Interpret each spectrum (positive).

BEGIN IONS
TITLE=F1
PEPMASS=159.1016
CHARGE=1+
81.070 100 C6H9+ loss of C2H6O3
95.086 6 C7H11+ loss of CH2O2 + H2O
99.080 65 C6H11O+ loss of C2H4O2
109.065 25 C7H9O+ loss of CH6O2
113.096 5 C7H13O+ loss of CH2O2
127.075 49 C7H11O2+ loss of CH4O
145.086 8 C7H13O3+ loss of CH2
END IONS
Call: Likely formula C8H14O3 ([M+H]+, ion C8H15O3+). Retention time: 767 s.

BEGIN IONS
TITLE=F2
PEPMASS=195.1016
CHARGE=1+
89.060 5
93.070 4 C7H9+ loss of C4H6O3
107.086 10 C8H11+ loss of C3H4O3
109.065 4 C7H9O+ loss of C4H6O2
121.065 6 C8H9O+ loss of C3H6O2
121.101 10 C9H13+ loss of C2H2O3
135.044 4 C8H7O2+ loss of C3H8O
135.080 23 C9H11O+ loss of C2H4O2
143.034 3
149.096 24 C10H13O+ loss of CH2O2
151.112 6 C10H15O+ loss of CO2
153.091 9 C9H13O2+ loss of C2H2O
163.039 10
163.075 5 C10H11O2+ loss of CH4O
167.070 4 C9H11O3+ loss of C2H4
177.091 44 C11H13O2+ loss of H2O
177.164 5
195.102 100 C11H15O3+ precursor
END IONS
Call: Ion formula C11H15O3+; adduct and structure open. Retention time: 767 s.

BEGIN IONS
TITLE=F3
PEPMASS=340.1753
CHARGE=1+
80.049 6 C5H6N+
95.086 14 C7H11+
133.101 6 C10H13+
140.071 6 C7H10NO2+
161.096 8 C11H13O+ loss of C6H13NO5
166.086 6 C9H12NO2+ loss of C8H14O4
175.112 21 C12H15O+ loss of C5H11NO5
202.123 13 C13H16NO+ loss of C4H10O5
203.107 22 C13H15O2+ loss of C4H11NO4
207.138 12 C13H19O2+ loss of C4H7NO4
230.118 7 C14H16NO2+ loss of C3H10O4
234.149 11 C14H20NO2+ loss of C3H6O4
235.133 7 C14H19O3+ loss of C3H7NO3
262.144 12 C15H20NO3+ loss of C2H6O3
280.154 7 C15H22NO4+ loss of C2H4O2
294.170 54 C16H24NO4+ loss of CH2O2
308.149 9 C16H22NO5+ loss of CH4O
340.175 100 C17H26NO6+ precursor
END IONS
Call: Likely formula C17H25NO6 ([M+H]+, ion C17H26NO6+). Class: Carboxylic acids and derivatives. Retention time: 767 s.

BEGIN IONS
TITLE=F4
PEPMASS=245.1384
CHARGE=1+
99.044 15 C5H7O2+ loss of C7H14O3
107.085 11 C8H11+ loss of C4H10O5
115.039 12 C5H7O3+ loss of C7H14O2
117.055 33 C5H9O3+ loss of C7H12O2
121.101 13 C9H13+ loss of C3H8O5
131.086 10 C10H11+ loss of C2H10O5
137.096 11 C9H13O+ loss of C3H8O4
149.096 58 C10H13O+ loss of C2H8O4
167.070 11 C9H11O3+ loss of C3H10O2
167.107 14 C10H15O2+ loss of C2H6O3
177.091 100 C11H13O2+ loss of CH8O3
195.102 23 C11H15O3+ loss of CH6O2
197.117 26 C11H17O3+ loss of CH4O2
209.117 26 C12H17O3+ loss of 2 H2O
213.076 21
213.112 21 C11H17O4+ loss of CH4O
215.128 15 C11H19O4+ loss of CH2O
227.128 19 C12H19O4+ loss of H2O
END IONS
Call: Likely formula C12H20O5 ([M+H]+, ion C12H21O5+). Retention time: 768 s.

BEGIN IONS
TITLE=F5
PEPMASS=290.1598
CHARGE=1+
123.080 20 C8H11O+ loss of C5H13NO5
155.106 16 C9H15O2+ loss of C4H9NO4
169.086 24 C9H13O3+ loss of C4H11NO3
177.091 44 C11H13O2+ loss of C2H11NO4
181.086 17 C10H13O3+ loss of C3H11NO3
195.102 63 C11H15O3+ loss of C2H9NO3
205.086 53 C12H13O3+ loss of CH11NO3
213.112 18 C11H17O4+ loss of C2H7NO2
223.097 49 C12H15O4+ loss of CH9NO2
227.128 100 C12H19O4+ loss of CH5NO2
230.081 30
237.112 74 C13H17O4+ loss of 2 H2O + NH3
244.096 19
244.133 17
255.123 49 C13H19O5+ loss of H2O + NH3
272.091 30
272.126 21 C13H20O6+•
273.133 17 C13H21O6+ loss of NH3
END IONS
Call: Likely formula C13H20O6 ([M+NH4]+, ion C13H24NO6+). Retention time: 769 s.

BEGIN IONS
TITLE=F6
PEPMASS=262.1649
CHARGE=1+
99.044 18 C5H7O2+ loss of C7H17NO3
113.060 7 C6H9O2+ loss of C6H15NO3
117.055 65 C5H9O3+ loss of C7H15NO2
131.070 10 C6H11O3+ loss of C6H13NO2
149.096 33 C10H13O+ loss of C2H11NO4
163.075 6 C10H11O2+ loss of C2H13NO3
167.107 7 C10H15O2+ loss of C2H9NO3
177.091 100 C11H13O2+ loss of CH11NO3
181.123 7 C11H17O2+ loss of CH7NO3
191.107 8 C12H15O2+ loss of H9NO3
195.102 26 C11H15O3+ loss of CH9NO2
209.117 43 C12H17O3+ loss of 2 H2O + NH3
213.076 16
213.112 22 C11H17O4+ loss of CH7NO
227.128 48 C12H19O4+ loss of H2O + NH3
230.081 6
244.096 8
245.139 10 C12H21O5+ loss of NH3
END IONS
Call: Likely formula C12H20O5 ([M+NH4]+, ion C12H24NO5+). Retention time: 769 s.

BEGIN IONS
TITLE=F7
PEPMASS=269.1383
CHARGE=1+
149.060 43 C9H9O2+ loss of C5H12O3
163.075 46 C10H11O2+ loss of C4H10O3
165.091 49 C10H13O2+ loss of C4H8O3
177.055 41
177.091 52 C11H13O2+ loss of C3H8O3
191.070 60 C11H11O3+ loss of C3H10O2
191.107 53 C12H15O2+ loss of C2H6O3
205.086 36 C12H13O3+ loss of C2H8O2
205.123 61 C13H17O2+ loss of CH2O2 + H2O
209.081 64 C11H13O4+ loss of C3H8O
209.117 41 C12H17O3+ loss of C2H4O2
223.097 61 C12H15O4+ loss of C2H6O
223.133 39 C13H19O3+ loss of CH2O2
233.117 50 C14H17O3+ loss of 2 H2O
237.077 56
251.091 47
251.128 100 C14H19O4+ loss of H2O
269.138 63 C14H21O5+ precursor
END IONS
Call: Ion formula C14H21O5+; adduct and structure open. Retention time: 771 s.

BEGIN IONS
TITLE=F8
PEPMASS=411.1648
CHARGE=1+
259.097 52 C15H15O4+ loss of C5H12O5
273.113 51 C16H17O4+ loss of C4H10O5
287.128 60 C17H19O4+ loss of C3H8O5
301.107 56 C17H17O5+ loss of C3H10O4
315.123 67 C18H19O5+ loss of C2H8O4
319.116 54
329.138 81 C19H21O5+ loss of CH6O4
333.097 50 C17H17O7+ loss of C3H10O2
333.132 67
347.112 48
347.149 100 C19H23O6+ loss of CH2O2 + H2O
361.128 54 C19H21O7+ loss of CH6O2
365.122 65
375.107 51
375.144 99 C20H23O7+ loss of 2 H2O
393.118 77
393.155 98 C20H25O8+ loss of H2O
411.167 54 C20H27O9+ precursor
END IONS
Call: Likely formula C20H26O9 ([M+H]+, ion C20H27O9+). Retention time: 772 s.

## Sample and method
Source given for the study: environmental samples
Method: laboratory 24
Extract: PPL solid-phase extraction
Material: algae extract 5% in marine DOM
Title: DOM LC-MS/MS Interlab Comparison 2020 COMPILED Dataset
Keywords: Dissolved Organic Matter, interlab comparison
